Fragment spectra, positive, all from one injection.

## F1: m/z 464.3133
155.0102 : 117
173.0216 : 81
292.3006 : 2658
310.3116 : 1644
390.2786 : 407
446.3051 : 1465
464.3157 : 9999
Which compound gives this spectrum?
Lipid LPE O-18:2 (C23H46NO6P, [M+H]+); chains and positions are not fixed. It comes off at 141 s.
Peaks:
464.3157: precursor
446.3051: C23H45NO5P+ (loss of H2O)
390.2786: C20H41NO4P+ (loss of C3H6O2)
310.3116: C20H40NO+
292.3006: C20H38N+
155.0102: C3H8O5P+

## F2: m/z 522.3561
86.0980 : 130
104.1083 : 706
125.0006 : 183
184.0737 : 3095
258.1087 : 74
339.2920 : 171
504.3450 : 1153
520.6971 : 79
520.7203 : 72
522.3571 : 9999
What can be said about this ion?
LPC 18:1, C26H52NO7P, [M+H]+; lysophosphatidylcholine by its class-specific fragments. It comes off at 119 s.
Peaks:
522.3571: precursor
504.3450: C26H51NO6P+ (loss of H2O)
339.2920: C21H39O3+
184.0737: C5H15NO4P+
125.0006: C2H6O4P+
104.1083: C5H14NO+

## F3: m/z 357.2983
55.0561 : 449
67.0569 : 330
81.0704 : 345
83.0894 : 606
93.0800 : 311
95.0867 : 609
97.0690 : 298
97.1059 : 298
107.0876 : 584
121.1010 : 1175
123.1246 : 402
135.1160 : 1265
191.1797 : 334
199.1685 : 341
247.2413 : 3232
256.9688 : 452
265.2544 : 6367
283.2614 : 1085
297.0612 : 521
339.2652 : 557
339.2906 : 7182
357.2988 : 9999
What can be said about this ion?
Likely formula C21H40O4 ([M+H]+, ion C21H41O4+). Class: Glycerolipids. It comes off at 175 s.
Peaks:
357.2988: precursor
339.2906: C21H39O3+ (loss of H2O)
265.2544: C18H33O+ (loss of C3H8O3)
247.2413: C18H31+
199.1685: C12H23O2+
191.1797: C14H23+
121.1010: C9H13+
95.0867: C7H11+
81.0704: C6H9+

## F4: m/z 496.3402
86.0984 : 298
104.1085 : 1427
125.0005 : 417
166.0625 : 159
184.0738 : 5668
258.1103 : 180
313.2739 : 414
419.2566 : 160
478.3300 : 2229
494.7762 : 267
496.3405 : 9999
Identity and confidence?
Lipid: LPC 16:0 (C24H50NO7P, [M+H]+). The spectrum gives chain length, not branching or attachment site. It comes off at 108 s.
Peaks:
496.3405: precursor
478.3300: C24H49NO6P+ (loss of H2O)
313.2739: C19H37O3+
184.0738: C5H15NO4P+
125.0005: C2H6O4P+

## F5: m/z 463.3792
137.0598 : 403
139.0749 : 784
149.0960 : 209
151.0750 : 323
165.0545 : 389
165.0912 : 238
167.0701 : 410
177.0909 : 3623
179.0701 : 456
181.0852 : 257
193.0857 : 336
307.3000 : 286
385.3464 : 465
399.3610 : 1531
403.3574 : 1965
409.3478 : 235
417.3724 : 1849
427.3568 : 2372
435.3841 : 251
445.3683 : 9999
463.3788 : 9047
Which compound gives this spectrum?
The ion is C29H51O4+. It comes off at 214 s.
Peaks:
463.3788: precursor
445.3683: C29H49O3+ (loss of H2O)
427.3568: C29H47O2+ (loss of 2 H2O)
417.3724: C28H49O2+ (loss of CH2O2)
403.3574: C27H47O2+ (loss of C2H4O2)
399.3610: C28H47O+ (loss of CH2O2 + H2O)
385.3464: C27H45O+ (loss of C2H6O3)
179.0701: C10H11O3+
177.0909: C11H13O2+
167.0701: C9H11O3+
139.0749: C8H11O2+
137.0598: C8H9O2+

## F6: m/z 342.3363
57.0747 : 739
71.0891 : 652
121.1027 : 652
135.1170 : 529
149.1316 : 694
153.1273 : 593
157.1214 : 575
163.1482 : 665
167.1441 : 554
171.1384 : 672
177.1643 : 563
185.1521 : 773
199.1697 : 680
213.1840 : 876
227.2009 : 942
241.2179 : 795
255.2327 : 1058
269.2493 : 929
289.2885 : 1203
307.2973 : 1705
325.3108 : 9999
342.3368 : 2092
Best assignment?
The ion is C21H44NO2+. It comes off at 246 s.
Possible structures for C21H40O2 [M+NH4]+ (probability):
10% 10-[(1R,2S)-2-octylcyclopropyl]decanoic acid, CCCCCCCCC1CC1CCCCCCCCCC(=O)O
90% something else
Peaks:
342.3368: precursor
325.3108: C21H41O2+ (loss of NH3)
289.2885: C21H37+ (loss of 2 H2O + NH3)
269.2493: C17H33O2+ (loss of C4H11N)
255.2327: C16H31O2+ (loss of C5H13N)
241.2179: C15H29O2+
227.2009: C14H27O2+
199.1697: C12H23O2+
177.1643: C13H21+
171.1384: C10H19O2+
167.1441: C11H19O+
163.1482: C12H19+
153.1273: C10H17O+
135.1170: C10H15+

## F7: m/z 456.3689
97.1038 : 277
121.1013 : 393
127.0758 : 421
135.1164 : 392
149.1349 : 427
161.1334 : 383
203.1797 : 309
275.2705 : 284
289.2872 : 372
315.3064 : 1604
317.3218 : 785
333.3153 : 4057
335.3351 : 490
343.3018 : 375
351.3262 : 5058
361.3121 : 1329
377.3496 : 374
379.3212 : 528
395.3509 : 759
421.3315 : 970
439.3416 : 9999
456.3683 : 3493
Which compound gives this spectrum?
Likely formula C26H46O5 ([M+NH4]+, ion C26H50NO5+). It comes off at 244 s.
Possible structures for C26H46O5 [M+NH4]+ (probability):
46% CCCCCCCCCCCCCCCCCC=C1CC(CO)(COC(C)=O)OC1=O
54% something else
Peaks:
456.3683: precursor
439.3416: C26H47O5+ (loss of NH3)
421.3315: C26H45O4+ (loss of H2O + NH3)
395.3509: C25H47O3+ (loss of CH3NO2)
379.3212: C24H43O3+ (loss of C2H7NO2)
361.3121: C24H41O2+ (loss of C2H9NO3)
351.3262: C23H43O2+
333.3153: C23H41O+
317.3218: C23H41+
315.3064: C23H39+
127.0758: C7H11O2+

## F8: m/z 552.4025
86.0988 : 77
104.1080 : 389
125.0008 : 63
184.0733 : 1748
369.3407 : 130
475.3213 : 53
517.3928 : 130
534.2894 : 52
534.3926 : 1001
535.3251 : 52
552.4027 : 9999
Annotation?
LPC 20:0, C28H58NO7P, [M+H]+; lysophosphatidylcholine by its class-specific fragments. It comes off at 207 s.
Peaks:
552.4027: precursor
534.3926: C28H57NO6P+ (loss of H2O)
184.0733: C5H15NO4P+
104.1080: C5H14NO+

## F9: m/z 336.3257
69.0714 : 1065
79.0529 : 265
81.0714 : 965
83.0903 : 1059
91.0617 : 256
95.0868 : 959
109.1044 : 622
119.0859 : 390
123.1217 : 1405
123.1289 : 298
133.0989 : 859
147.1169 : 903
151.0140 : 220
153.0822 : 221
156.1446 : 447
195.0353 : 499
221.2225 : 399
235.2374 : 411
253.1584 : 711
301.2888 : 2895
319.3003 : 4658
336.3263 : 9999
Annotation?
The ion is C22H42NO+. It comes off at 170 s.
Peaks:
336.3263: precursor
319.3003: C22H39O+ (loss of NH3)
301.2888: C22H37+ (loss of H2O + NH3)
147.1169: C11H15+
119.0859: C9H11+
95.0868: C7H11+

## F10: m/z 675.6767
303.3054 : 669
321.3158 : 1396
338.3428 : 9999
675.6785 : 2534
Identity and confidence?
The ion is C44H87N2O2+. Class: Fatty Acyls. It comes off at 273 s.
Peaks:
675.6785: precursor
338.3428: C22H44NO+
321.3158: C22H41O+
303.3054: C22H39+

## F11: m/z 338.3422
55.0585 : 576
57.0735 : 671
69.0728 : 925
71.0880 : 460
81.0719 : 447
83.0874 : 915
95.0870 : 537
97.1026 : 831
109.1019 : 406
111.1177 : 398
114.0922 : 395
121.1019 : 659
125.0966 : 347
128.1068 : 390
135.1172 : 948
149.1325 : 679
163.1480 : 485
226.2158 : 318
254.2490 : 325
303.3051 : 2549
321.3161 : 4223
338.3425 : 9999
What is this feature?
The ion is C22H44NO+. Class: Fatty Acyls. It comes off at 271 s.
Peaks:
338.3425: precursor
321.3161: C22H41O+ (loss of NH3)
303.3051: C22H39+ (loss of H2O + NH3)
254.2490: C16H32NO+ (loss of C6H12)
226.2158: C14H28NO+
163.1480: C12H19+
149.1325: C11H17+
135.1172: C10H15+
128.1068: C7H14NO+
125.0966: C8H13O+
121.1019: C9H13+
114.0922: C6H12NO+
111.1177: C8H15+
109.1019: C8H13+

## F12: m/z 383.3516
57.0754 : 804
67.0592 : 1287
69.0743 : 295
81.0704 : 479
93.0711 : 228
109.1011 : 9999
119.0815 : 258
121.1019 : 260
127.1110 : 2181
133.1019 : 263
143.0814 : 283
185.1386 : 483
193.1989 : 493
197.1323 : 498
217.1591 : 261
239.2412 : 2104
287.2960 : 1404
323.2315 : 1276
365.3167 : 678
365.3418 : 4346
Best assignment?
The ion is C24H47O3+. It comes off at 223 s.
Peaks:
365.3418: C24H45O2+ (loss of H2O)
287.2960: C18H39O2+ (loss of C6H8O)
109.1011: C8H13+
81.0704: C6H9+

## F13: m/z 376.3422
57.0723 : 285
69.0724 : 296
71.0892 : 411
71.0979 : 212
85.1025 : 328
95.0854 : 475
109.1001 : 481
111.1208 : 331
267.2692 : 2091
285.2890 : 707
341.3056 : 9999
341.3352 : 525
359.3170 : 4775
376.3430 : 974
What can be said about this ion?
Likely formula C21H42O4 ([M+NH4]+, ion C21H46NO4+). Class: Glycerolipids. It comes off at 226 s.
Peaks:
376.3430: precursor
359.3170: C21H43O4+ (loss of NH3)
341.3056: C21H41O3+ (loss of H2O + NH3)
267.2692: C18H35O+
95.0854: C7H11+

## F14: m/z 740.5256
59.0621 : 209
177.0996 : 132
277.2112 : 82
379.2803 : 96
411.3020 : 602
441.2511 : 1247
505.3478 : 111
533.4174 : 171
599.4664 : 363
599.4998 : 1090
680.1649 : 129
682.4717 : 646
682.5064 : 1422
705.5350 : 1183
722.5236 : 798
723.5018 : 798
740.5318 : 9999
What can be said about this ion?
PE 36:4, C41H74NO8P, [M+H]+; phosphatidylethanolamine by its class-specific fragments. It comes off at 264 s.
Peaks:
740.5318: precursor
723.5018: C41H72O8P+ (loss of NH3)
505.3478: C30H50O4P+
411.3020: C24H44O3P+

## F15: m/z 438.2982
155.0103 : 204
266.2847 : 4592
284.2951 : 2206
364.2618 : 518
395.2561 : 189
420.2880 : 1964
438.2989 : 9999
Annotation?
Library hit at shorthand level: LPE O-16:1 | C21H44NO6P | [M+H]+. The chain is known only by its carbons and double bonds. Belongs to ether lysophosphatidylethanolamine. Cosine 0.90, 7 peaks. It comes off at 131 s.
Peaks:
438.2989: precursor
420.2880: C21H43NO5P+ (loss of H2O)
364.2618: C18H39NO4P+ (loss of C3H6O2)
284.2951: C18H38NO+
266.2847: C18H36N+
155.0103: C3H8O5P+

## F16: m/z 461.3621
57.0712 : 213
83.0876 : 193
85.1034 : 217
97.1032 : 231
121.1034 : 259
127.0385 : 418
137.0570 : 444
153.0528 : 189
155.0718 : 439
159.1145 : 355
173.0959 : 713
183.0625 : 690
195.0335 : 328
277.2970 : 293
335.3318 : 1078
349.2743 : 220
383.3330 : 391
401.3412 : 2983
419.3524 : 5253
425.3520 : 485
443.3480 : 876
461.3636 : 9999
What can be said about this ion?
The ion is C29H49O4+. It comes off at 256 s.
Peaks:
461.3636: precursor
419.3524: C27H47O3+ (loss of C2H2O)
401.3412: C27H45O2+ (loss of C2H4O2)
383.3330: C27H43O+ (loss of C2H6O3)
349.2743: C22H37O3+
335.3318: C23H43O+
173.0959: C12H13O+
155.0718: C8H11O3+
127.0385: C6H7O3+

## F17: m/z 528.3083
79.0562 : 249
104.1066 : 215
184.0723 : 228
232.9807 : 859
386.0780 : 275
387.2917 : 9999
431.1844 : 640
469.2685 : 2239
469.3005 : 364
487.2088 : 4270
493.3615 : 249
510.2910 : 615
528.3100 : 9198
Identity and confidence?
Lipid: LPE 22:5 (C27H46NO7P, [M+H]+). Double-bond position and branching are not determined. It comes off at 107 s.
Peaks:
528.3100: precursor
387.2917: C25H39O3+

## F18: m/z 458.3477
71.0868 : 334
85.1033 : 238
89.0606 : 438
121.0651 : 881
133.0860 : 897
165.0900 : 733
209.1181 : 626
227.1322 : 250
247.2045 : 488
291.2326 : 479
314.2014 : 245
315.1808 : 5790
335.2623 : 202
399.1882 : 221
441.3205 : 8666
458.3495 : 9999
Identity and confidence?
Likely formula C25H44O6 ([M+NH4]+, ion C25H48NO6+). It comes off at 104 s.
Possible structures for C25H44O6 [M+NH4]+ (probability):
50% CCCCCCC(C)(C)c1ccc(OCCOCCOCCOCCOCCO)cc1
6% CCCCCCCCCc1ccc(OCCOCCOCCOCCOCCO)cc1
4% CCC(C)CCC(CC)c1ccc(OCCOCCOCCOCCOCCO)cc1
4% CCCCCC(C)(CC)c1ccc(OCCOCCOCCOCCOCCO)cc1
36% something else
Peaks:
458.3495: precursor
441.3205: C25H45O6+ (loss of NH3)
315.1808: C16H27O6+
209.1181: C12H17O3+
121.0651: C8H9O+

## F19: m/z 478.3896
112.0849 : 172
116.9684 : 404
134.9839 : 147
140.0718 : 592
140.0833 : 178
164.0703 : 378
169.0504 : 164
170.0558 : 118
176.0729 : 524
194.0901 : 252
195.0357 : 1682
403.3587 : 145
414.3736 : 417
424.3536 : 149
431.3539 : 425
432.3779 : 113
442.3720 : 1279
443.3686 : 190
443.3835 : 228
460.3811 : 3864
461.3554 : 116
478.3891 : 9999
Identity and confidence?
The ion is C29H52NO4+. It comes off at 209 s.
Peaks:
478.3891: precursor
460.3811: C29H50NO3+ (loss of H2O)
442.3720: C29H48NO2+ (loss of 2 H2O)
431.3539: C28H47O3+ (loss of CH5NO)
414.3736: C28H48NO+ (loss of CH2O2 + H2O)
169.0504: C8H9O4+
164.0703: C9H10NO2+
140.0718: C7H10NO2+

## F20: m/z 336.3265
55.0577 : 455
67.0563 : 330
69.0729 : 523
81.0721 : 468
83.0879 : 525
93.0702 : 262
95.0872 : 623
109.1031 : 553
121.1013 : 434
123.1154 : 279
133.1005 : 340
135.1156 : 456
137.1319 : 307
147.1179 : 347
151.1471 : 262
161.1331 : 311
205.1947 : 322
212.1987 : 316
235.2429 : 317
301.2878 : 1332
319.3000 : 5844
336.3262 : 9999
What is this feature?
The ion is C22H42NO+. It comes off at 233 s.
Peaks:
336.3262: precursor
319.3000: C22H39O+ (loss of NH3)
301.2878: C22H37+ (loss of H2O + NH3)
235.2429: C17H31+
205.1947: C15H25+
161.1331: C12H17+
147.1179: C11H15+
137.1319: C10H17+
133.1005: C10H13+
121.1013: C9H13+
93.0702: C7H9+

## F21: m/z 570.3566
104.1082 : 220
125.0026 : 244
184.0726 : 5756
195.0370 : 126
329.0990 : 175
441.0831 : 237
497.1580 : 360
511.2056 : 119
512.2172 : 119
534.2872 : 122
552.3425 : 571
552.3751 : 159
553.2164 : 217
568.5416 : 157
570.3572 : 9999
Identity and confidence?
LPC 22:5, C30H52NO7P, [M+H]+; lysophosphatidylcholine by its class-specific fragments. It comes off at 102 s.
Peaks:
570.3572: precursor
184.0726: C9H12O4+•

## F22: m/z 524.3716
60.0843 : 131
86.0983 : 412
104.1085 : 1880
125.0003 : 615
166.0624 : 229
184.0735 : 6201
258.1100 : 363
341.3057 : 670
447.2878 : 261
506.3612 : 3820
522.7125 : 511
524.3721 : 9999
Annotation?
lysophosphatidylcholine; LPC 18:0; C26H54NO7P; [M+H]+. The spectrum gives chain length, not branching or attachment site. It comes off at 153 s.
Peaks:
524.3721: precursor
506.3612: C26H53NO6P+ (loss of H2O)
447.2878: C23H44O6P+ (loss of C3H11NO)
341.3057: C21H41O3+
258.1100: C8H21NO6P+
184.0735: C5H15NO4P+
125.0003: C2H6O4P+

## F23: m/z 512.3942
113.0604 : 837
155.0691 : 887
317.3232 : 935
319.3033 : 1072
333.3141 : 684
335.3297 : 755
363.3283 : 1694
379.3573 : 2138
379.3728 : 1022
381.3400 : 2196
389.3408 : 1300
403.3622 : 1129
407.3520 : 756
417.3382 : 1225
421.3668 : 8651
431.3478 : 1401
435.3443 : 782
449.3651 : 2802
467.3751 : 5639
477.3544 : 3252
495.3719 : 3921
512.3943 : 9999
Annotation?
The ion is C29H54NO6+. It comes off at 237 s.
Peaks:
512.3943: precursor
495.3719: C29H51O6+ (loss of NH3)
467.3751: C28H51O5+ (loss of CH3NO)
449.3651: C28H49O4+ (loss of CH5NO2)
421.3668: C27H49O3+ (loss of C2H5NO3)
417.3382: C27H45O3+ (loss of C2H9NO3)
407.3520: C26H47O3+
389.3408: C26H45O2+
379.3573: C25H47O2+
363.3283: C24H43O2+
335.3297: C23H43O+
333.3141: C23H41O+
317.3232: C23H41+
113.0604: C6H9O2+

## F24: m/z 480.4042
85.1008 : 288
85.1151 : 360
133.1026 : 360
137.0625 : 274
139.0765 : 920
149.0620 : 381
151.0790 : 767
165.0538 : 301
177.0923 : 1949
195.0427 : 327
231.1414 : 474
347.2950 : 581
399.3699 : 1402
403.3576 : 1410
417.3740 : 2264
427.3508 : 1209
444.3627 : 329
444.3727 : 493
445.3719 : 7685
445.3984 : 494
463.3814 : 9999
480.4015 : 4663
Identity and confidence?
The ion is C29H54NO4+. It comes off at 217 s.
Peaks:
480.4015: precursor
463.3814: C29H51O4+ (loss of NH3)
445.3719: C29H49O3+ (loss of H2O + NH3)
417.3740: C28H49O2+ (loss of CH5NO2)
403.3576: C27H47O2+ (loss of C2H7NO2)
347.2950: C23H39O2+
177.0923: C11H13O2+
139.0765: C8H11O2+

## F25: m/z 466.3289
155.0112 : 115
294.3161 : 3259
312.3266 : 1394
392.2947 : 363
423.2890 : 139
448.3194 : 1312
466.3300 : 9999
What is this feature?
Likely formula C23H48NO6P ([M+H]+, ion C23H49NO6P+). Class: Glycerophospholipids. It comes off at 184 s.
Peaks:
466.3300: precursor
448.3194: C23H47NO5P+ (loss of H2O)
423.2890: C21H44O6P+ (loss of C2H5N)
392.2947: C20H43NO4P+ (loss of C3H6O2)
312.3266: C20H42NO+
294.3161: C20H40N+

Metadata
Source given for the study: Homo sapiens/Rattus norvegicus
Method: QTOF positive mode
Study: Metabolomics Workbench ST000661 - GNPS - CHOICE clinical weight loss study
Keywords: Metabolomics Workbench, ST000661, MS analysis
